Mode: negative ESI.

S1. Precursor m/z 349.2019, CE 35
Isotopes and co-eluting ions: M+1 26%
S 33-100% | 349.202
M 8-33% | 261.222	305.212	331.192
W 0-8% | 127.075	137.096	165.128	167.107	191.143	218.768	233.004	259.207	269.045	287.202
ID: Likely formula C20H30O5 ([M-H]-, ion C20H29O5-). (p = 0.97). Eluted at 2.3 min.
Peaks:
- 349.202 C20H29O5- (precursor)
- 331.192 C20H27O4- (H2O lost)
- 305.212 C19H29O3- (CO2 lost)
- 287.202 C19H27O2- (CH2O3 lost)
- 261.222 C18H29O- (C2O4 lost)
- 259.207 C18H27O- (C2H2O4 lost)

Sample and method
Instrument: Q Exactive
Study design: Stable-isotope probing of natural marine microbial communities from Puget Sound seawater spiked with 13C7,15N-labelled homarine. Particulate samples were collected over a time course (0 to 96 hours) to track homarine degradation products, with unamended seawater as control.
Run details: setting: Puget Sound seawater, 8 m depth, summer; latitude and longitude as deposited: 48.15 N, 123.01 W; material: marine particulate matter on filter; treatment: 13C7,15N-labelled homarine; time: 24 hours; dose: 90 nM; method: HILIC negative mode DDA
Study: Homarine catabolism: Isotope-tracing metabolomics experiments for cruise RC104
